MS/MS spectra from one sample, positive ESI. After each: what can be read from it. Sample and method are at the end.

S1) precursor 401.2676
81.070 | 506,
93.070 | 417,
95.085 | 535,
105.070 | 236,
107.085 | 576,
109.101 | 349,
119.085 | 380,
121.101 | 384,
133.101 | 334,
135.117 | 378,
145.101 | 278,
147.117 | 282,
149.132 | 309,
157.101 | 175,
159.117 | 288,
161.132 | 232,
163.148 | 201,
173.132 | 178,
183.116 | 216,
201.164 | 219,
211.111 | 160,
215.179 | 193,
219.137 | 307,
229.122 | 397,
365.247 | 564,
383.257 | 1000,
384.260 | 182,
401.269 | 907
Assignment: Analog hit: terpestacin | CC1=CCC2(C)C(=O)C(O)=C(C(C)CO)C2CC=C(C)C(O)CCC(C)=CCC1 | [M+H-H2O]+ | delta +15.9949 | +O. That gives C25H37O4+. Most simply an extra oxygen (hydroxylated or oxidized form), position undetermined. The formula is firmer than the structure. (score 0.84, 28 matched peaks). RT = 5.1 min.
Fragment ions: 81.070: C6H9+ | 93.070: C7H9+ | 95.085: C7H11+ | 105.070: C8H9+ | 107.085: C8H11+ | 109.101: C8H13+ | 119.085: C9H11+ | 121.101: C9H13+ | 133.101: C10H13+ | 135.117: C10H15+ | 145.101: C11H13+ | 147.117: C11H15+ | 149.132: C11H17+ | 157.101: C12H13+ | 159.117: C12H15+ | 161.132: C12H17+ | 163.148: C12H19+ | 173.132: C13H17+ | 201.164: C15H21+ | 215.179: C16H23+ | 219.137: C14H19O2+ | 229.122: C15H17O2+ | 365.247: C25H33O2+ (2 H2O lost) | 383.257: C25H35O3+ (H2O lost) | 401.269: C25H37O4+ precursor

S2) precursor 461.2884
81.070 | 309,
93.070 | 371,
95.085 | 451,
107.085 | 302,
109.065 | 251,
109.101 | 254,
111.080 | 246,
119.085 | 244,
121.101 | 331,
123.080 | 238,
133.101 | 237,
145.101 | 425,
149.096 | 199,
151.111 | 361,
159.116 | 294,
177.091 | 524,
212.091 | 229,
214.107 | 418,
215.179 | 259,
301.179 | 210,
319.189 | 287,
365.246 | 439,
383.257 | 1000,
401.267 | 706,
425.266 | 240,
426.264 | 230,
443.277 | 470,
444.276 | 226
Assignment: Composition C27H41O6+; not identified further. RT = 5.1 min.
Fragment ions: 81.070: C6H9+ | 93.070: C7H9+ | 95.085: C7H11+ | 107.085: C8H11+ | 109.065: C7H9O+ | 109.101: C8H13+ | 111.080: C7H11O+ | 119.085: C9H11+ | 121.101: C9H13+ | 123.080: C8H11O+ | 133.101: C10H13+ | 145.101: C11H13+ | 149.096: C10H13O+ | 151.111: C10H15O+ | 159.116: C12H15+ | 177.091: C11H13O2+ | 215.179: C16H23+ | 301.179: C19H25O3+ | 319.189: C19H27O4+ | 365.246: C25H33O2+ (C2H8O4 lost) | 383.257: C25H35O3+ (C2H6O3 lost) | 401.267: C25H37O4+ (C2H4O2 lost) | 443.277: C27H39O5+ (H2O lost)

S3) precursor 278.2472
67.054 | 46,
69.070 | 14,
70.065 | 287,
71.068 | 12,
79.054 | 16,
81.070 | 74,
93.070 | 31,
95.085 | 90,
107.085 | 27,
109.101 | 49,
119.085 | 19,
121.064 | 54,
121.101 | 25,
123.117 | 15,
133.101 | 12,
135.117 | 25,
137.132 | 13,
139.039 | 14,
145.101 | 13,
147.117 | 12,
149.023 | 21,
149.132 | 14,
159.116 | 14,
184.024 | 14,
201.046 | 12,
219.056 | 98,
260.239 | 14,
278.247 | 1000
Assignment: Composition C18H32NO+; not identified further. RT = 5.1 min.
Fragment ions: 67.054: C5H7+ | 69.070: C5H9+ | 70.065: C4H8N+ | 79.054: C6H7+ | 81.070: C6H9+ | 93.070: C7H9+ | 95.085: C7H11+ | 107.085: C8H11+ | 109.101: C8H13+ | 119.085: C9H11+ | 121.064: C8H9O+ | 121.101: C9H13+ | 123.117: C9H15+ | 133.101: C10H13+ | 135.117: C10H15+ | 137.132: C10H17+ | 145.101: C11H13+ | 147.117: C11H15+ | 149.132: C11H17+ | 278.247: C18H32NO+ precursor

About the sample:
Species: Alternaria
Instrument: Q Exactive
Study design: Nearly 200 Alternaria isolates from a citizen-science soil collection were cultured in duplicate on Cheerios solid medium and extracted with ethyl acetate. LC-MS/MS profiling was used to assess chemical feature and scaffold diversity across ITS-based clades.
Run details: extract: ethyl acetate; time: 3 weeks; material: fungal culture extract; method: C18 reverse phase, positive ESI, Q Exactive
Project: Chemical and Genetic Fungal Diversity
